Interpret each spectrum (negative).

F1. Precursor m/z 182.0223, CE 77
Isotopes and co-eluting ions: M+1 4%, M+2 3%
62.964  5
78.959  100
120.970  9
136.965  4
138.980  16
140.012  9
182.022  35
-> Likely formula C4H10NO5P ([M-H]-, ion C4H9NO5P-). (p = 0.99). Eluted at 426 s.
Ranked candidates for C4H10NO5P [M-H]-: 2-aminoethyl 2-oxoethyl hydrogen phosphate, NCCOP(=O)(O)OCC=O 0.43 | CC(=O)OP(=O)(O)OCCN (in silico) 0.09 | none of these 0.48
Assigned peaks: 78.959 O3P- | 120.970 C2H2O4P- loss of C2H7NO | 136.965 C2H2O5P- loss of C2H7N | 138.980 C2H4O5P- loss of C2H5N | 140.012 C2H7NO4P- loss of C2H2O | 182.022 C4H9NO5P- precursor

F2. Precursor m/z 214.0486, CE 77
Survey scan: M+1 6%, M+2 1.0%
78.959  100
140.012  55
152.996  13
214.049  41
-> The ion is C5H13NO6P-. Likely class: Glycerophospholipids. (p = 1.00). Eluted at 426 s.
Assigned peaks: 78.959 O3P- | 140.012 C2H7NO4P- loss of C3H6O2 | 152.996 C3H6O5P- loss of C2H7NO | 214.049 C5H13NO6P- precursor

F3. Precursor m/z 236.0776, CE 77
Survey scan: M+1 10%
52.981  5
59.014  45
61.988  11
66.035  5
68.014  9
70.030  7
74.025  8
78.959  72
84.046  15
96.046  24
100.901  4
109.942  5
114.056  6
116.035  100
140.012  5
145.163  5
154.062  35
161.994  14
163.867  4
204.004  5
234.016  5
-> The ion is C8H14NO7-. (p = 0.95). Eluted at 427 s.
Assigned peaks: 59.014 C2H3O2- | 66.035 C4H4N- | 68.014 C3H2NO- | 70.030 C3H4NO- | 74.025 C2H4NO2- | 84.046 C4H6NO- | 96.046 C5H6NO- | 114.056 C5H8NO2- | 116.035 C4H6NO3-

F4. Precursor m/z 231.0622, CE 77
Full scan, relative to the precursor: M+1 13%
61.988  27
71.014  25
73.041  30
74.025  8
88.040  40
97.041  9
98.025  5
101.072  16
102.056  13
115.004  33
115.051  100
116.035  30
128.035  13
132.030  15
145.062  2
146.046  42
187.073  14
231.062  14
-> The ion is C8H11N2O6-. Likely class: Carboxylic acids and derivatives. (p = 1.00). Eluted at 428 s.
Assigned peaks: 71.014 C3H3O2- | 73.041 C2H5N2O- | 74.025 C2H4NO2- | 88.040 C3H6NO2- | 97.041 C4H5N2O- | 98.025 C4H4NO2- | 101.072 C4H9N2O- | 102.056 C4H8NO2- | 115.004 C4H3O4- | 115.051 C4H7N2O2- | 116.035 C4H6NO3- | 128.035 C5H6NO3- | 132.030 C4H6NO4- loss of C4H5NO2 | 146.046 C5H8NO4- loss of C3H3NO2 | 187.073 C7H11N2O4- loss of CO2 | 231.062 C8H11N2O6- precursor

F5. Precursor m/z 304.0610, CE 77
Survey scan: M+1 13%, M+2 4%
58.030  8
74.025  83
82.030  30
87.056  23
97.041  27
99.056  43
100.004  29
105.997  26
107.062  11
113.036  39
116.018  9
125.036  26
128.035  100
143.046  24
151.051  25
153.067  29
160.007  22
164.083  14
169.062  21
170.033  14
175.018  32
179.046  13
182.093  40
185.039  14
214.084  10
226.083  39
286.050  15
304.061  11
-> Likely formula C10H15N3O6S ([M-H]-, ion C10H14N3O6S-). Likely class: Carboxylic acids and derivatives. (p = 0.98). Eluted at 430 s.
Assigned peaks: 58.030 C2H4NO- | 74.025 C2H4NO2- | 82.030 C4H4NO- | 87.056 C3H7N2O- | 97.041 C4H5N2O- | 99.056 C4H7N2O- | 100.004 C3H2NO3- | 105.997 C2H4NO2S- | 107.062 C6H7N2- | 113.036 C4H5N2O2- | 116.018 C4H6NOS- | 125.036 C5H5N2O2- | 128.035 C5H6NO3- | 143.046 C5H7N2O3- | 151.051 C7H7N2O2- | 153.067 C7H9N2O2- | 160.007 C5H6NO3S- | 164.083 C8H10N3O- | 169.062 C7H9N2O3- | 170.033 C6H6N2O4-• | 175.018 C5H7N2O3S- | 179.046 C8H7N2O3- | 182.093 C8H12N3O2- | 185.039 C7H9N2O2S- | 214.084 C8H12N3O4- loss of C2H2O2S | 226.083 C9H12N3O4- loss of CH2O2S | 286.050 C10H12N3O5S- loss of H2O | 304.061 C10H14N3O6S- precursor

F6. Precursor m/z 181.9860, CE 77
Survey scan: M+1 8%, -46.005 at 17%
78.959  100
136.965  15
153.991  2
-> The ion is C3H5NO6P-. Likely class: Organic phosphoric acids and derivatives. (p = 0.99). Eluted at 431 s.
Assigned peaks: 78.959 O3P- | 136.965 C2H2O5P- loss of CH3NO

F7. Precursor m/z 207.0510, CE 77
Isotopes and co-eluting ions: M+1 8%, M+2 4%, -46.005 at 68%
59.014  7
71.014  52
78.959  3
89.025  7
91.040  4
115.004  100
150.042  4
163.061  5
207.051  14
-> The ion is C7H11O7-. Likely class: Hydroxy acids and derivatives. (p = 1.00). Eluted at 432 s.
Assigned peaks: 59.014 C2H3O2- | 71.014 C3H3O2- | 89.025 C3H5O3- | 115.004 C4H3O4- loss of C3H8O3 | 163.061 C6H11O5- loss of CO2 | 207.051 C7H11O7- precursor

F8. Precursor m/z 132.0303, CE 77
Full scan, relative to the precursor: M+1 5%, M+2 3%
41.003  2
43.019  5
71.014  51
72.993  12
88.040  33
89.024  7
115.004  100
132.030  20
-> The ion is C4H6NO4-. Likely class: Carboxylic acids and derivatives. (p = 1.00). Eluted at 433 s.
Assigned peaks: 43.019 C2H3O- loss of C2H3NO3 | 71.014 C3H3O2- loss of CH3NO2 | 72.993 C2HO3- loss of C2H5NO | 88.040 C3H6NO2- loss of CO2 | 89.024 C3H5O3- loss of HNCO | 115.004 C4H3O4- loss of NH3 | 132.030 C4H6NO4- precursor

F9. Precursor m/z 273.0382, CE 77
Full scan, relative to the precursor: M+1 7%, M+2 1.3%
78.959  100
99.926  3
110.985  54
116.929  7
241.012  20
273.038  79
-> Likely formula C7H15O9P ([M-H]-, ion C7H14O9P-). (p = 0.99). Eluted at 439 s.
Ranked candidates for C7H15O9P [M-H]-: COP(=O)(O)OC1C(O)C(O)C(O)C(O)C1O 0.47 | COP(=O)(O)OC1OC(CO)C(O)C(O)C1O 0.13 | COP(=O)(O)OCC1OC(O)C(O)C(O)C1O 0.04 | none of these 0.36
Assigned peaks: 78.959 O3P- | 110.985 CH4O4P- | 241.012 C6H10O8P- loss of CH4O | 273.038 C7H14O9P- precursor

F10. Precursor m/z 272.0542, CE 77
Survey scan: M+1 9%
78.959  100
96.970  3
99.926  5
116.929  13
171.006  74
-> Likely formula C7H16NO8P ([M-H]-, ion C7H15NO8P-). (p = 0.99). Eluted at 443 s.
Assigned peaks: 78.959 O3P- | 171.006 C3H8O6P-

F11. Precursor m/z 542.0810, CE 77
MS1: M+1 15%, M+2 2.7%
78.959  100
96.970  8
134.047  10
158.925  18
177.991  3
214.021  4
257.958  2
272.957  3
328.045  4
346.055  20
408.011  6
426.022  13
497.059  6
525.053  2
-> Likely formula C14H23N7O12P2 ([M-H]-, ion C14H22N7O12P2-). Likely class: Purine nucleotides. (p = 0.91). Eluted at 445 s.
Assigned peaks: 78.959 O3P- | 96.970 H2O4P- | 134.047 C5H4N5- | 497.059 C13H19N6O11P2- loss of CH3NO

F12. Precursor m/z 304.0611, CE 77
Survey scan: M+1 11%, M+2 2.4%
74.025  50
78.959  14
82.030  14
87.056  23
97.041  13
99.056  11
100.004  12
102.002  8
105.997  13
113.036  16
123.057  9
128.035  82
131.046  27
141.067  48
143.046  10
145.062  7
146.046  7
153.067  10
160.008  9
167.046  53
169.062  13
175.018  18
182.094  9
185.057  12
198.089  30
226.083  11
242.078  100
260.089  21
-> The ion is C10H14N3O6S-. Likely class: Carboxylic acids and derivatives. (p = 0.98). Eluted at 450 s.
Assigned peaks: 74.025 C2H4NO2- | 82.030 C4H4NO- | 87.056 C3H7N2O- | 97.041 C4H5N2O- | 99.056 C4H7N2O- | 100.004 C3H2NO3- | 102.002 C3H4NOS- | 105.997 C2H4NO2S- | 113.036 C4H5N2O2- | 123.057 C6H7N2O- | 128.035 C5H6NO3- | 131.046 C4H7N2O3- | 141.067 C6H9N2O2- | 143.046 C5H7N2O3- | 145.062 C5H9N2O3- | 146.046 C5H8NO4- | 153.067 C7H9N2O2- | 160.008 C5H6NO3S- | 167.046 C7H7N2O3- | 169.062 C7H9N2O3- | 175.018 C5H7N2O3S- | 182.094 C8H12N3O2- | 185.057 C7H9N2O4- | 198.089 C8H12N3O3- | 226.083 C9H12N3O4- loss of CH2O2S | 242.078 C9H12N3O5- loss of CH2OS | 260.089 C9H14N3O6- loss of CS

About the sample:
Source: Mus musculus
Mass spectrometer: Thermo orbitrap exploris 240
Time: 2 h
Genotype: control (empty vector)
Treatment: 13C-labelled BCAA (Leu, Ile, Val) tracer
Material: differentiated brown adipocytes
This injection: chromatography: HILIC; ACQUITY UPLC BEH Amide (100 × 2.1mm, 1.7um); Cell
Title: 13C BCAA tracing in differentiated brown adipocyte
